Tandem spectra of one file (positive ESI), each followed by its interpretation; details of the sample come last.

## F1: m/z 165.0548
dominant [over 60%]: 147.044 [C9H7O2+ (H2O lost)]. major [25 to 60%]: 91.055 [C7H7+ (C2H2O3 lost)]; 119.049 [C8H7O+ (CH2O2 lost)]. minor [5 to 25%]: 81.071; 95.050 [C6H7O+ (C3H2O2 lost)]; 119.019; 165.055 [C9H9O3+ (precursor)]. trace [up to 5%]: 67.055; 79.055; 81.034; 95.013; 101.009; 105.070; 109.065; 119.086; 123.045 [C7H7O2+ (C2H2O lost)]; 137.060; 142.035.
-> [M+H]+ of p-coumaric acid (C9H8O3); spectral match. c1(C=CC(=O)O)ccc(O)cc1 Could also be 3-hydroxycinnamic acid (O=C(O)C=Cc1cccc(O)c1). CE 27.5.

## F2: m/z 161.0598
dominant [over 60%]: 105.070 [C8H9+ (C2O2 lost)]; 161.060 [C10H9O2+ (precursor)]. major [25 to 60%]: 115.055 [C9H7+ (CH2O2 lost)]; 133.065 [C9H9O+ (CO lost)]. minor [5 to 25%]: 55.019 [C3H3O+ (C7H6O lost)]; 68.050; 79.055 [C6H7+ (C4H2O2 lost)]; 91.055 [C7H7+ (C3H2O2 lost)]; 98.061; 103.055 [C8H7+ (C2H2O2 lost)]; 117.070 [C9H9+ (CO2 lost)]; 118.042 [C8H6O+•]; 119.086; 131.049 [C9H7O+ (CH2O lost)]; 133.101; 143.049 [C10H7O+ (H2O lost)]; 144.066. trace [up to 5%]: 143.061.
-> The ion is C10H9O2+. CE 27.5.

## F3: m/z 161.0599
dominant [over 60%]: 105.070 [C8H9+ (C2O2 lost)]; 161.060 [C10H9O2+ (precursor)]. major [25 to 60%]: 118.042 [C8H6O+•]; 133.065 [C9H9O+ (CO lost)]. minor [5 to 25%]: 79.055 [C6H7+ (C4H2O2 lost)]; 91.055 [C7H7+ (C3H2O2 lost)]; 98.061; 103.055 [C8H7+ (C2H2O2 lost)]; 115.055 [C9H7+ (CH2O2 lost)]; 117.070 [C9H9+ (CO2 lost)]; 119.086; 131.049 [C9H7O+ (CH2O lost)]; 133.101; 146.036 [C9H6O2+•]. trace [up to 5%]: 55.019 [C3H3O+ (C7H6O lost)]; 68.050; 144.066; 146.073.
-> The ion is C10H9O2+. CE 27.5.

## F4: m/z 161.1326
dominant [over 60%]: 105.070 [C8H9+ (C4H8 lost)]; 119.086 [C9H11+ (C3H6 lost)]; 133.101 [C10H13+ (C2H4 lost)]; 161.133 [C12H17+ (precursor)]. major [25 to 60%]: 98.061. minor [5 to 25%]: 55.055 [C4H7+ (C8H10 lost)]; 68.050; 69.071 [C5H9+ (C7H8 lost)]; 79.055 [C6H7+ (C6H10 lost)]; 81.071 [C6H9+ (C6H8 lost)]; 91.055 [C7H7+ (C5H10 lost)]; 93.070 [C7H9+ (C5H8 lost)]; 107.086 [C8H11+ (C4H6 lost)]; 115.055; 117.070 [C9H9+ (C3H8 lost)]; 131.086 [C10H11+ (C2H6 lost)]; 133.065; 144.065.
-> The ion is C12H17+. CE 27.5.

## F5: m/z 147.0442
dominant [over 60%]: 91.055 [C7H7+ (C2O2 lost)]; 119.050 [C8H7O+ (CO lost)]. major [25 to 60%]: 147.044 [C9H7O2+ (precursor)]. minor [5 to 25%]: 65.039 [C5H5+ (C4H2O2 lost)]; 105.070; 119.086. trace [up to 5%]: 83.069; 117.070.
-> The ion is C9H7O2+. CE 27.5.

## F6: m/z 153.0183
dominant [over 60%]: 153.019 [C7H5O4+ (precursor)]. major [25 to 60%]: 79.019 [C5H3O+ (C2H2O3 lost)]; 143.034. minor [5 to 25%]: 51.024 [C4H3+ (C3H2O4 lost)]; 97.029 [C5H5O2+ (C2O2 lost)]; 107.013; 125.024 [C6H5O3+ (CO lost)]. trace [up to 5%]: 50.016; 55.019; 69.034; 123.008.
-> Gallic acid, O=C(O)c1cc(O)c(O)c(O)c1; C7H6O5, [M+H-H2O]+. No standard was run. CE 27.5.
Structure candidates for C7H6O5 [M+H-H2O]+, most likely first: Gallic acid, O=C(O)c1cc(O)c(O)c(O)c1 0.98 | other 0.02

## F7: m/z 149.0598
dominant [over 60%]: 65.039 [C5H5+ (C4H4O2 lost)]; 91.055 [C7H7+ (C2H2O2 lost)]; 121.029 [C7H5O2+ (C2H4 lost)]. minor [5 to 25%]: 53.040 [C4H5+ (C5H4O2 lost)]; 69.953; 93.034 [C6H5O+ (C3H4O lost)]; 93.070 [C7H9+ (C2O2 lost)]; 95.050 [C6H7O+ (C3H2O lost)]; 109.065; 111.044 [C6H7O2+ (C3H2 lost)]; 119.061; 121.040; 149.060 [C9H9O2+ (precursor)]. trace [up to 5%]: 55.019 [C3H3O+ (C6H6O lost)]; 67.055 [C5H7+ (C4H2O2 lost)]; 79.055; 103.055 [C8H7+ (CH2O2 lost)]; 105.045.
-> The ion is C9H9O2+. CE 27.5.

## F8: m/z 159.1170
dominant [over 60%]: 117.070 [C9H9+ (C3H6 lost)]; 131.086 [C10H11+ (C2H4 lost)]; 159.117 [C12H15+ (precursor)]. major [25 to 60%]: 91.055 [C7H7+ (C5H8 lost)]. minor [5 to 25%]: 67.055 [C5H7+ (C7H8 lost)]; 79.055 [C6H7+ (C6H8 lost)]; 81.071 [C6H9+ (C6H6 lost)]; 105.070 [C8H9+ (C4H6 lost)]; 115.055 [C9H7+ (C3H8 lost)]; 129.070 [C10H9+ (C2H6 lost)]; 130.078; 144.094. trace [up to 5%]: 76.934; 93.071 [C7H9+ (C5H6 lost)]; 114.092; 119.086 [C9H11+ (C3H4 lost)]; 141.019; 157.101.
-> The ion is C12H15+. CE 27.5.

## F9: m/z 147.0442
dominant [over 60%]: 91.055 [C7H7+ (C2O2 lost)]; 119.049 [C8H7O+ (CO lost)]. major [25 to 60%]: 147.044 [C9H7O2+ (precursor)]. minor [5 to 25%]: 65.039 [C5H5+ (C4H2O2 lost)]; 130.065. trace [up to 5%]: 83.069; 92.058; 105.070; 119.086.
-> The ion is C9H7O2+. CE 27.5.

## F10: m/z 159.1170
dominant [over 60%]: 131.086 [C10H11+ (C2H4 lost)]; 159.117 [C12H15+ (precursor)]. major [25 to 60%]: 117.070 [C9H9+ (C3H6 lost)]. minor [5 to 25%]: 76.934; 91.055 [C7H7+ (C5H8 lost)]; 105.070 [C8H9+ (C4H6 lost)]; 115.055 [C9H7+ (C3H8 lost)]; 117.960; 119.086 [C9H11+ (C3H4 lost)]; 129.070 [C10H9+ (C2H6 lost)]; 130.078 [C10H10+•]; 141.018; 144.094 [C11H12+•]. trace [up to 5%]: 67.055 [C5H7+ (C7H8 lost)]; 79.055 [C6H7+ (C6H8 lost)]; 81.071; 113.024; 135.970.
-> The ion is C12H15+. CE 27.5.

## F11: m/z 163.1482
dominant [over 60%]: 79.055 [C6H7+ (C6H12 lost)]; 81.071 [C6H9+ (C6H10 lost)]; 93.070 [C7H9+ (C5H10 lost)]; 107.086 [C8H11+ (C4H8 lost)]; 121.101 [C9H13+ (C3H6 lost)]; 163.148 [C12H19+ (precursor)]. major [25 to 60%]: 53.040 [C4H5+ (C8H14 lost)]; 67.055 [C5H7+ (C7H12 lost)]; 91.055 [C7H7+ (C5H12 lost)]; 95.050; 95.086 [C7H11+ (C5H8 lost)]; 133.029; 135.044. minor [5 to 25%]: 55.055 [C4H7+ (C8H12 lost)]; 69.071 [C5H9+ (C7H10 lost)]; 105.034; 107.050; 135.117 [C10H15+ (C2H4 lost)].
-> The ion is C12H19+. CE 27.5.

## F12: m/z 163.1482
dominant [over 60%]: 107.086 [C8H11+ (C4H8 lost)]; 121.101 [C9H13+ (C3H6 lost)]. major [25 to 60%]: 69.071 [C5H9+ (C7H10 lost)]; 79.055 [C6H7+ (C6H12 lost)]; 93.070 [C7H9+ (C5H10 lost)]; 103.055; 131.049; 135.117 [C10H15+ (C2H4 lost)]; 163.148 [C12H19+ (precursor)]. minor [5 to 25%]: 55.055 [C4H7+ (C8H12 lost)]; 81.071 [C6H9+ (C6H10 lost)]; 91.055 [C7H7+ (C5H12 lost)]; 95.086 [C7H11+ (C5H8 lost)]; 105.070 [C8H9+ (C4H10 lost)]; 107.050; 119.086 [C9H11+ (C3H8 lost)]; 133.029; 135.044.
-> The ion is C12H19+. CE 27.5.

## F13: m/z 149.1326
dominant [over 60%]: 121.101 [C9H13+ (C2H4 lost)]. major [25 to 60%]: 65.039 [C5H5+ (C6H12 lost)]; 105.070 [C8H9+ (C3H8 lost)]; 107.086 [C8H11+ (C3H6 lost)]; 121.029. minor [5 to 25%]: 55.055 [C4H7+ (C7H10 lost)]; 69.071 [C5H9+ (C6H8 lost)]; 79.055 [C6H7+ (C5H10 lost)]; 91.055 [C7H7+ (C4H10 lost)]; 93.034; 93.070 [C7H9+ (C4H8 lost)]; 103.055; 119.086 [C9H11+ (C2H6 lost)]; 121.040; 123.081; 133.076; 149.133 [C11H17+ (precursor)]. trace [up to 5%]: 111.044.
-> The ion is C11H17+. CE 27.5.

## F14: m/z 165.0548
dominant [over 60%]: 147.044 [C9H7O2+ (H2O lost)]. major [25 to 60%]: 91.055 [C7H7+ (C2H2O3 lost)]; 119.049 [C8H7O+ (CH2O2 lost)]. minor [5 to 25%]: 81.071; 95.050 [C6H7O+ (C3H2O2 lost)]; 123.044 [C7H7O2+ (C2H2O lost)]; 165.055 [C9H9O3+ (precursor)]. trace [up to 5%]: 65.039 [C5H5+ (C4H4O3 lost)]; 67.055; 79.055; 81.034; 95.013; 105.070; 109.065; 119.019; 119.086; 137.060; 142.035.
-> [M+H]+, C9H8O3, O=C(O)C=Cc1ccc(O)cc1, p-coumaric acid [level 2] Could also be 3-hydroxycinnamic acid (O=C(O)C=Cc1cccc(O)c1). CE 27.5.

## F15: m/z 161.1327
dominant [over 60%]: 105.070 [C8H9+ (C4H8 lost)]; 119.086 [C9H11+ (C3H6 lost)]; 161.133 [C12H17+ (precursor)]. major [25 to 60%]: 133.101 [C10H13+ (C2H4 lost)]. minor [5 to 25%]: 55.055 [C4H7+ (C8H10 lost)]; 69.071 [C5H9+ (C7H8 lost)]; 79.055 [C6H7+ (C6H10 lost)]; 81.071 [C6H9+ (C6H8 lost)]; 91.055 [C7H7+ (C5H10 lost)]; 98.061; 103.055 [C8H7+ (C4H10 lost)]; 115.055; 117.070 [C9H9+ (C3H8 lost)]; 118.042; 131.086 [C10H11+ (C2H6 lost)]; 133.065; 159.117. trace [up to 5%]: 144.066.
-> The ion is C12H17+. CE 27.5.
Structure candidates for C12H18O [M+H-H2O]+, most likely first: 1-ethenyl-2-methyl-5-prop-1-en-2-ylcyclohex-2-en-1-ol, C=CC1(O)CC(C(=C)C)CC=C1C 0.13 | CC1(C)C2CC=C(C3(O)CC3)C1C2 0.07 | 3-(6,6-dimethyl-2-bicyclo[3.1.1]hept-2-enyl)prop-2-en-1-ol, CC1(C)C2CC=C(C=CCO)C1C2 0.04 | 4,7-dimethyl-2,3,4,4a,5,6-hexahydronaphthalen-2-ol, CC1=CC2=CC(O)CC(C)C2CC1 0.03 | other 0.73

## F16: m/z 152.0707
dominant [over 60%]: 152.071 [C8H10NO2+ (precursor)]. minor [5 to 25%]: 92.050 [C6H6N+ (C2H4O2 lost)]; 110.060 [C6H8NO+ (C2H2O lost)]; 134.060 [C8H8NO+ (H2O lost)]. trace [up to 5%]: 65.039 [C5H5+ (C3H5NO2 lost)]; 67.055 [C5H7+ (C3H3NO2 lost)]; 79.055 [C6H7+ (C2H3NO2 lost)]; 93.058 [C6H7N+•]; 106.066 [C7H8N+ (CH2O2 lost)]; 122.060 [C7H8NO+ (CH2O lost)]; 123.068; 125.047 [C6H7NO2+•]; 135.030; 138.055 [C7H8NO2+ (CH2 lost)].
-> Ion C8H10NO2+, likely [M+H]+ of C8H9NO2; structure open. CE 27.5.

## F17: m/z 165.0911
dominant [over 60%]: 165.091 [C10H13O2+ (precursor)]. major [25 to 60%]: 137.096 [C9H13O+ (CO lost)]. minor [5 to 25%]: 56.050; 67.055 [C5H7+ (C5H6O2 lost)]; 81.071 [C6H9+ (C4H4O2 lost)]; 83.025; 83.050 [C5H7O+ (C5H6O lost)]; 83.061; 91.055 [C7H7+ (C3H6O2 lost)]; 107.060; 109.102 [C8H13+ (C2O2 lost)]; 119.086 [C9H11+ (CH2O2 lost)]; 122.072 [C8H10O+•]; 124.051; 124.087; 147.044; 148.087. trace [up to 5%]: 81.045.
-> The ion is C10H13O2+. CE 27.5.
Structure candidates for C10H12O2 [M+H]+, most likely first: 3,7-dimethyl-5,6-dihydro-4H-1-benzofuran-2-one, CC1=C2OC(=O)C(C)=C2CCC1 0.06 | CC1=C2CCC(C)C=C2OC1=O 0.04 | other 0.90

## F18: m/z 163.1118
dominant [over 60%]: 163.112 [C11H15O+ (precursor)]. major [25 to 60%]: 79.055 [C6H7+ (C5H8O lost)]; 91.055 [C7H7+ (C4H8O lost)]; 93.070 [C7H9+ (C4H6O lost)]; 107.086 [C8H11+ (C3H4O lost)]; 119.086 [C9H11+ (C2H4O lost)]; 121.102 [C9H13+ (C2H2O lost)]; 145.101 [C11H13+ (H2O lost)]. minor [5 to 25%]: 55.019 [C3H3O+ (C8H12 lost)]; 67.055 [C5H7+ (C6H8O lost)]; 81.071 [C6H9+ (C5H6O lost)]; 103.055 [C8H7+ (C3H8O lost)]; 105.070 [C8H9+ (C3H6O lost)]; 107.050 [C7H7O+ (C4H8 lost)]; 121.065 [C8H9O+ (C3H6 lost)]; 131.049; 135.044; 135.117 [C10H15+ (CO lost)].
-> The ion is C11H15O+. CE 27.5.

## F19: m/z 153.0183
dominant [over 60%]: 153.019 [C7H5O4+ (precursor)]. major [25 to 60%]: 79.019 [C5H3O+ (C2H2O3 lost)]; 143.034. minor [5 to 25%]: 97.029 [C5H5O2+ (C2O2 lost)]; 107.013; 125.024 [C6H5O3+ (CO lost)]. trace [up to 5%]: 50.016; 51.024 [C4H3+ (C3H2O4 lost)]; 69.034; 70.051; 123.008.
-> Gallic acid, O=C(O)c1cc(O)c(O)c(O)c1; C7H6O5, [M+H-H2O]+. No standard was run. CE 27.5.
Structure candidates for C7H6O5 [M+H-H2O]+, most likely first: Gallic acid, O=C(O)c1cc(O)c(O)c(O)c1 0.98 | other 0.02

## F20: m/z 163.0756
dominant [over 60%]: 103.055 [C8H7+ (C2H4O2 lost)]; 131.049 [C9H7O+ (CH4O lost)]. major [25 to 60%]: 163.075 [C10H11O2+ (precursor)]. minor [5 to 25%]: 79.055 [C6H7+ (C4H4O2 lost)]; 81.071 [C6H9+ (C4H2O2 lost)]; 91.055 [C7H7+ (C3H4O2 lost)]; 93.070 [C7H9+ (C3H2O2 lost)]; 105.070 [C8H9+ (C2H2O2 lost)]; 107.050 [C7H7O+ (C3H4O lost)]; 107.086 [C8H11+ (C2O2 lost)]; 117.070 [C9H9+ (CH2O2 lost)]; 119.086 [C9H11+ (CO2 lost)]; 121.101; 133.029 [C8H5O2+ (C2H6 lost)]; 135.044 [C8H7O2+ (C2H4 lost)]; 135.081 [C9H11O+ (CO lost)]; 145.065 [C10H9O+ (H2O lost)]; 145.101.
-> The ion is C10H11O2+. CE 27.5.
Structure candidates for C10H12O3 [M+H-H2O]+, most likely first: Coniferyl alcohol, COc1cc(C=CCO)ccc1O 0.14 | other 0.86

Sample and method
Study organism: Calliandra haematocephala
MS platform: Q Exactive
Dataset: Reference metabolome of Calliandra haematocephala, several tissues, redundant spectra removed
